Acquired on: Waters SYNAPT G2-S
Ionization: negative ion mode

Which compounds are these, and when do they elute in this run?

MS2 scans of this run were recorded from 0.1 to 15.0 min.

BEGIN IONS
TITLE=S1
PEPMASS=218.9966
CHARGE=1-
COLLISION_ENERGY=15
95.014 2
123.009 3
124.017 100
125.020 8
139.040 23 C7H7O3- loss of SO3
140.043 2
218.996 2 C7H7O6S- precursor
END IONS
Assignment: Ion formula C7H7O6S-; adduct and structure open. Class: Organic sulfuric acids and derivatives. It comes off at 2.3 min.

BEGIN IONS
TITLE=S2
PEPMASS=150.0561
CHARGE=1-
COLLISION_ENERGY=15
56.898 3
70.050 3
73.077 4
78.000 7 C4NO- loss of C4H8O
81.971 9
82.035 5
84.091 9
85.068 6
92.027 73
93.034 100 C6H5O- loss of C2H3NO
94.039 6
104.047 6
106.043 5
108.023 9
109.029 4
115.149 4
118.029 7 C7H4NO- loss of CH4O
120.152 6
121.027 21
132.116 3
135.055 6
136.018 15
137.020 4
137.094 5
139.982 4
148.043 7
150.057 95 C8H8NO2- precursor
END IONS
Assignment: Ion C8H8NO2-, likely [M-H]- of C8H9NO2; structure open. It comes off at 2.1 min.

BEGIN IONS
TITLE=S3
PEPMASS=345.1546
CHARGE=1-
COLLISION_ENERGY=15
55.020 2 C3H3O-
72.994 2 C2HO3-
75.009 4 C2H3O3-
76.013 1
85.029 8 C4H5O2-
87.009 2 C3H3O3-
89.026 3 C3H5O3-
99.008 3 C4H3O3-
108.977 1 CHO6-
113.025 18 C5H5O3-
114.028 2
133.014 2 C4H5O5-
149.096 2 C10H13O- loss of C6H12O7
157.014 2 C6H5O5- loss of C10H20O3
160.933 2
173.118 13 C9H17O3- loss of C7H8O5
175.024 1 C6H7O6- loss of C10H18O2
206.031 2
209.042 3
227.127 4 C12H19O4- loss of C4H6O4
251.038 2
271.696 1
276.798 2
285.060 2
285.132 2
295.215 2
327.146 4 C16H23O7- loss of H2O
345.155 100 C16H25O8- precursor
END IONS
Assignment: Tentative composition C16H25O8-. It comes off at 2.8 min.

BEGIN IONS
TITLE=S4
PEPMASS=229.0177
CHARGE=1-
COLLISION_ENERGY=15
79.955 1
110.035 1
116.026 2
132.045 2
134.038 100
135.041 12
136.052 1
138.945 1
138.965 2
149.060 14 C9H9O2- loss of SO3
150.870 1
152.036 3
167.001 1
208.869 1
END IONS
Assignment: Ion C9H9O5S-, likely [M-H]- of C9H10O5S; structure open. Class: Organic sulfuric acids and derivatives. It comes off at 3.9 min.
Chance of each structure for C9H10O5S [M-H]-: 4-vinylguaiacol sulfate, C=Cc1ccc(OS(=O)(=O)O)c(OC)c1 0.46 | something else 0.54

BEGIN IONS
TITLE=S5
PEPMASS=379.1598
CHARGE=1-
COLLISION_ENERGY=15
57.034 1 C3H5O-
59.014 2 C2H3O2-
71.014 1 C3H3O2-
85.029 8 C4H5O2-
87.009 3 C3H3O3-
89.024 2 C3H5O3-
95.014 3 C5H3O2-
99.008 1 C4H3O3-
99.081 2 C6H11O-
113.024 9 C5H5O3-
113.096 3 C7H13O-
114.027 1
123.119 4 C9H15-
131.036 4 C5H7O4-
141.127 2
142.132 2
157.123 4 C9H17O2-
167.107 5 C10H15O2-
185.118 34 C10H17O3- loss of C6H10O7
186.123 3
193.035 2 C6H9O7- loss of C10H18O3
203.128 23 C10H19O4- loss of C6H8O6
204.131 3
207.099 2
319.138 2 C14H23O8- loss of C2H4O2
355.885 2
361.148 4 C16H25O9- loss of H2O
379.160 100 C16H27O10- precursor
END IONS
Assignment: Ion C16H27O10-, likely [M-H]- of C16H28O10; structure open. It comes off at 3.1 min.

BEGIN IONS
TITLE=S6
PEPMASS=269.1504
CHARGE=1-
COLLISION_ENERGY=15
84.046 13 C4H6NO- loss of C9H15NO3
109.041 25 C5H5N2O- loss of C8H16O3
123.082 6 C8H11O- loss of C5H10N2O3
127.051 61 C5H7N2O2- loss of C8H14O2
128.037 20 C5H6NO3- loss of C8H15NO
128.053 4
128.058 4
129.038 7
131.098 2
139.113 7 C9H15O- loss of C4H6N2O3
140.108 53 C8H14NO- loss of C5H7NO3
141.111 2
145.062 100 C5H9N2O3- loss of C8H12O
146.063 6
146.066 13
147.068 3
152.111 2
154.135 3
166.123 3
167.028 2
185.102 4
189.139 3
207.150 58 C12H19N2O- loss of CH2O3
208.149 3
208.154 9
209.155 2
225.164 2
269.149 26 C13H21N2O4- precursor
END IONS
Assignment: Ion C13H21N2O4-, likely [M-H]- of C13H22N2O4; structure open. It comes off at 4.6 min.

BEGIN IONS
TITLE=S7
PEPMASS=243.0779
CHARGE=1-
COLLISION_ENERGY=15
100.004 2
116.050 2
140.051 9 C10H6N- loss of C3H5NO3
141.054 1
142.066 100 C10H8N- loss of C3H3NO3
143.069 14
168.045 10 C11H6NO- loss of C2H5NO2
169.049 1
199.087 1
END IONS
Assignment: Ion C13H11N2O3-, likely [M-H]- of C13H12N2O3; structure open. It comes off at 3.7 min.
Chance of each structure for C13H12N2O3 [M-H]-: Indolyl-3-acryloylglycine, O=C(O)CNC(=O)C=Cc1c[nH]c2ccccc12 0.30 | 2-[3-(1H-indol-2-yl)prop-2-enoylamino]acetic acid, O=C(O)CNC(=O)C=Cc1cc2ccccc2[nH]1 0.28 | something else 0.42

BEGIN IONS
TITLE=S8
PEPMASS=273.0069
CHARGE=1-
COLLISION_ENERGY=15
59.014 1
79.957 2
106.043 2
108.022 9
109.026 1
119.050 3
121.030 3
123.045 3
133.030 12 C8H5O2- loss of C2H4O5S
134.037 100
135.044 34 C8H7O2- loss of C2H2O5S
136.053 18
137.058 2
149.061 17 C9H9O2- loss of CO5S
150.064 2
151.076 7
178.027 38
179.031 6
180.041 1
193.051 70 C10H9O4- loss of SO3
194.053 7
195.066 77
196.070 4
END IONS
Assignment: Ion C10H9O7S-, likely [M-H]- of C10H10O7S; structure open. It comes off at 2.2 min.
Chance of each structure for C10H10O7S [M-H]-: ferulic acid 4-sulfate, COc1cc(C=CC(=O)O)ccc1OS(=O)(=O)O 0.34 | Isoferulic acid 3-sulfate, COc1ccc(C=CC(=O)O)cc1OS(=O)(=O)O 0.05 | COc1ccc(C=CC(=O)O)c(OS(=O)(=O)O)c1 (in silico) 0.05 | something else 0.56

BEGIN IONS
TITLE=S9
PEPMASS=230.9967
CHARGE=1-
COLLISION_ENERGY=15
79.056 4 C6H7- loss of C2O6S
84.961 3
84.967 3
91.020 4
105.038 7
106.042 3
107.050 100 C7H7O- loss of CO5S
107.122 7
108.022 16
108.046 10
108.053 10
109.030 7 C6H5O2- loss of C2H2O4S
111.009 5 C5H3O3- loss of C3H4O3S
124.036 4
124.041 10
135.009 7
135.044 19 C8H7O2- loss of O4S
139.008 3
151.041 14 C8H7O3- loss of SO3
151.077 7
152.034 10
153.018 12 C7H5O4- loss of CH2O2S
153.055 4
166.058 3
187.007 6 C7H7O4S- loss of CO2
190.981 4
214.967 21
230.999 4 C8H7O6S- precursor
END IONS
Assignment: Ion C8H7O6S-, likely [M-H]- of C8H8O6S; structure open. It comes off at 2.1 min.

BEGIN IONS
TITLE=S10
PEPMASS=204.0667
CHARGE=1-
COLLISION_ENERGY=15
125.023 60 C6H5O3- loss of C5H5N
130.068 98
152.894 51
158.061 100 C10H8NO- loss of CH2O2
END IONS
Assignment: Ion formula C11H10NO3-; adduct and structure open. It comes off at 3.4 min.

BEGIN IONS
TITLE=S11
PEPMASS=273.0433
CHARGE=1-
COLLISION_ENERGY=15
79.957 1
81.032 1
107.050 5 C7H7O- loss of C4H6O5S
125.009 1
135.045 37 C8H7O2- loss of C3H6O4S
136.046 3
136.052 4
136.938 1
151.908 1
155.088 1
163.041 100 C9H7O3- loss of C2H6O3S
164.044 8
165.044 4
177.058 2
178.064 22
179.065 3
179.068 5
184.979 1
193.088 14 C11H13O3- loss of SO3
194.090 2
194.101 3
195.088 2
224.274 2
228.090 2
233.100 1
245.742 2
258.116 2
273.044 2 C11H13O6S- precursor
END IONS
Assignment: Ion C11H13O6S-, likely [M-H]- of C11H14O6S; structure open. It comes off at 4.7 min.
Chance of each structure for C11H14O6S [M-H]-: (2,6-dimethoxy-4-prop-2-enylphenyl) hydrogen sulfate, C=CCc1cc(OC)c(OS(=O)(=O)O)c(OC)c1 0.30 | something else 0.70

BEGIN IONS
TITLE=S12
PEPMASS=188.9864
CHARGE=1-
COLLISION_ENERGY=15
81.035 1
108.022 9
109.029 100 C6H5O2- loss of SO3
110.033 6
188.986 5 C6H5O5S- precursor
END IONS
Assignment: Ion C6H5O5S-, likely [M-H]- of C6H6O5S; structure open. Class: Organic sulfuric acids and derivatives. It comes off at 2.1 min.
Chance of each structure for C6H6O5S [M-H]-: Pyrocatechol sulfate, O=S(=O)(O)Oc1ccccc1O 0.46 | something else 0.54

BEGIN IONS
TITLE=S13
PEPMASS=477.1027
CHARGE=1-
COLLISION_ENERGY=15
85.029 12 C4H5O2-
113.024 13 C5H5O3-
134.037 5
136.017 4
151.003 10
158.037 5
164.011 6
173.061 4 C11H9O2-
175.025 3
199.041 15 C12H7O3-
200.047 8
201.017 4
215.034 4
215.072 8 C13H11O3-
227.035 3
242.057 14
243.057 3
257.080 6 C15H13O4-
258.054 4
259.061 3
286.046 7
287.048 4
301.071 100 C16H13O6- loss of C6H8O6
302.075 15
415.107 3
416.105 3
459.097 3
477.103 33 C22H21O12- precursor
END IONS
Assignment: Ion C22H21O12-, likely [M-H]- of C22H22O12; structure open. Class: Flavonoids. It comes off at 5.3 min.
Chance of each structure for C22H22O12 [M-H]-: Hesperetin 7-O-glucuronide, COc1ccc(C2CC(=O)c3c(O)cc(OC4OC(C(=O)O)C(O)C(O)C4O)cc3O2)cc1O 0.10 | something else 0.90

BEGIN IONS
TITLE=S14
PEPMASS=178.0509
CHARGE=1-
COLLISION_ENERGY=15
50.966 4
58.084 5
64.977 3
68.015 4
73.097 4
77.040 13 C6H5- loss of C3H3NO3
100.951 4
100.995 4
102.037 11
103.857 4
119.052 4
120.027 3
132.042 14
132.046 35 C8H6NO- loss of CH2O2
133.049 5
134.061 100 C8H8NO- loss of CO2
135.059 5
135.066 13
138.867 7
143.819 6
146.033 4
146.861 4
153.827 4
155.884 7
161.049 5
162.030 4
168.797 7
178.050 39 C9H8NO3- precursor
END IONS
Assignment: Ion formula C9H8NO3-; adduct and structure open. It comes off at 2.4 min.

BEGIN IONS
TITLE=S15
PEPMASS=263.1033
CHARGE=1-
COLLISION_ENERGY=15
65.004 3
67.030 2
74.025 3 C2H4NO2- loss of C11H11NO2
83.034 2
84.046 5 C4H6NO- loss of C9H9NO3
94.028 3
99.058 3
109.040 11 C5H5N2O- loss of C8H10O3
127.051 59 C5H7N2O2- loss of C8H8O2
128.035 39 C5H6NO3- loss of C8H9NO
128.055 17
129.034 4
129.040 4
134.060 4
138.032 2
144.051 2
145.062 100 C5H9N2O3- loss of C8H6O
165.092 4
166.025 3
175.038 2
186.022 3
187.050 2
195.113 3
203.067 2
204.123 2
223.061 3
247.064 2
263.103 6 C13H15N2O4- precursor
END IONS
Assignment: C13H16N2O4, [M-H]-: Phenylacetylglutamine or an isomer (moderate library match). NC(=O)CCC(NC(=O)Cc1ccccc1)C(=O)O. Compound class: Carboxylic acids and derivatives. It comes off at 2.4 min.

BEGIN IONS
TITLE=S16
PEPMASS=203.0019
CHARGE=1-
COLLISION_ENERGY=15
69.034 5 C4H5O- loss of C3H2O4S
81.034 2
83.013 6 C4H3O2- loss of C3H4O3S
93.035 41 C6H5O- loss of CH2O4S
94.036 3
94.040 4
95.051 3
96.959 6 HO4S- loss of C7H6O
96.993 2
98.958 2
105.035 3
108.021 2
116.051 2
117.948 2
121.030 100 C7H5O2- loss of H2O3S
122.033 8
122.038 2
123.046 30 C7H7O2- loss of SO3
124.049 6
125.024 72 C6H5O3- loss of CH2O2S
126.027 4
131.037 6
159.033 3
160.041 25
161.045 1
162.950 2
179.205 3
203.002 4 C7H7O5S- precursor
END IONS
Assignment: Ion C7H7O5S-, likely [M-H]- of C7H8O5S; structure open. It comes off at 2.0 min.

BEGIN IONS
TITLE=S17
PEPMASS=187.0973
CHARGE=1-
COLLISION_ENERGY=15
56.024 4
57.034 2 C3H5O- loss of C6H10O3
80.026 3
87.009 2
95.051 10 C6H7O- loss of C3H8O3
97.066 17 C6H9O- loss of C3H6O3
98.070 4
106.046 5
107.048 5
107.052 6
113.094 4
123.081 44 C8H11O- loss of CH2O2 + H2O
125.097 100 C8H13O- loss of CH2O3
126.100 2
146.900 2
147.821 4
187.099 18 C9H15O4- precursor
END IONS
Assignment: [M-H]-, C9H16O4, O=C(O)CCCCCCCC(=O)O, Azelaic acid [level 2] Shorthand FA 9:1;O2. Compound class: Lipids and lipid-like molecules > Fatty Acyls. It comes off at 4.2 min.
